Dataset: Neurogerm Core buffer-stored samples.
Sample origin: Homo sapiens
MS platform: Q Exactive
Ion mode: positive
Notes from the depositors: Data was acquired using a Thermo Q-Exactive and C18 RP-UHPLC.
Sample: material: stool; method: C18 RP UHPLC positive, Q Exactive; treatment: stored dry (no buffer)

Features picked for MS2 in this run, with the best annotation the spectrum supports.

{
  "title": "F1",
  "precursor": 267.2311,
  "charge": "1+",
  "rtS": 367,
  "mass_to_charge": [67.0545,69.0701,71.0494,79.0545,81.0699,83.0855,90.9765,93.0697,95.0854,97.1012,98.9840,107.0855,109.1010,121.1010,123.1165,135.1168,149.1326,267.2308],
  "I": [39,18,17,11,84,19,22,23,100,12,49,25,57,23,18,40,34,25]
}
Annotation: Ion formula C17H31O2+; adduct and structure open.
Peaks: m/z 267.2308 C17H31O2+ (precursor) | m/z 149.1326 C11H17+ | m/z 135.1168 C10H15+ | m/z 123.1165 C9H15+ | m/z 121.1010 C9H13+ | m/z 109.1010 C8H13+ | m/z 107.0855 C8H11+ | m/z 97.1012 C7H13+ | m/z 95.0854 C7H11+ | m/z 93.0697 C7H9+ | m/z 83.0855 C6H11+ | m/z 81.0699 C6H9+ | m/z 79.0545 C6H7+ | m/z 71.0494 C4H7O+ | m/z 69.0701 C5H9+ | m/z 67.0545 C5H7+

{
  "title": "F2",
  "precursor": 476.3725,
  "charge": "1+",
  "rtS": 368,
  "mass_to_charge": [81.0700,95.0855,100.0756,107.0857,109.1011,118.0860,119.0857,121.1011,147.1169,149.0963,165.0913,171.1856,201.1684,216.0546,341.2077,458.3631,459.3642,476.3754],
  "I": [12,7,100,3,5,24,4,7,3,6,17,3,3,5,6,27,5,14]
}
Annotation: Ion formula C29H50NO4+; adduct and structure open. Class: Steroids and steroid derivatives.
Peaks: m/z 476.3754 C29H50NO4+ (precursor) | m/z 458.3631 C29H48NO3+ (H2O lost) | m/z 165.0913 C10H13O2+ | m/z 149.0963 C10H13O+ | m/z 121.1011 C9H13+ | m/z 119.0857 C9H11+ | m/z 118.0860 C5H12NO2+ | m/z 109.1011 C8H13+ | m/z 100.0756 C5H10NO+ | m/z 95.0855 C7H11+ | m/z 81.0700 C6H9+

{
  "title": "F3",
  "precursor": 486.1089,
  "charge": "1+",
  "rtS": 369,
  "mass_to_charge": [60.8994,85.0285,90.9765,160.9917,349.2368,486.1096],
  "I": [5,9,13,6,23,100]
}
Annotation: No annotation.

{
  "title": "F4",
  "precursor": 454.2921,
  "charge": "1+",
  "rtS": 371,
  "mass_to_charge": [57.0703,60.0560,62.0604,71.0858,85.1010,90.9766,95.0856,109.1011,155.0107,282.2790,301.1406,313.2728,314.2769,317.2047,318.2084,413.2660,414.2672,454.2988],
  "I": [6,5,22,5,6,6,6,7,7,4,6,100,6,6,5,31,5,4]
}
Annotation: Ion formula C21H45NO7P+; adduct and structure open. Class: Glycerophospholipids.
Peaks: m/z 413.2660 C19H42O7P+ (C2H3N lost) | m/z 313.2728 C19H37O3+ | m/z 301.1406 C11H26O7P+ | m/z 155.0107 C3H8O5P+ | m/z 109.1011 C8H13+ | m/z 95.0856 C7H11+ | m/z 85.1010 C6H13+ | m/z 71.0858 C5H11+ | m/z 62.0604 C2H8NO+ | m/z 57.0703 C4H9+

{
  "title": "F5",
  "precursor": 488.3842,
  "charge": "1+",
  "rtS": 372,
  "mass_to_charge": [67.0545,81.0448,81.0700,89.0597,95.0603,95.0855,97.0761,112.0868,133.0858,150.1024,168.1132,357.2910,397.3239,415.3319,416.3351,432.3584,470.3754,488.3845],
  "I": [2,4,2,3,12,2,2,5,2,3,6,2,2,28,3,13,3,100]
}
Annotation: Tentative composition C29H50N3O3+.
Peaks: m/z 488.3845 C29H50N3O3+ (precursor) | m/z 470.3754 C29H48N3O2+ (H2O lost) | m/z 432.3584 C26H46N3O2+ (C3H4O lost) | m/z 415.3319 C26H43N2O2+ (C3H7NO lost) | m/z 357.2910 C23H37N2O+ | m/z 168.1132 C8H14N3O+ | m/z 150.1024 C8H12N3+ | m/z 112.0868 C5H10N3+ | m/z 97.0761 C5H9N2+ | m/z 95.0855 C7H11+ | m/z 95.0603 C5H7N2+ | m/z 81.0700 C6H9+ | m/z 81.0448 C4H5N2+ | m/z 67.0545 C5H7+
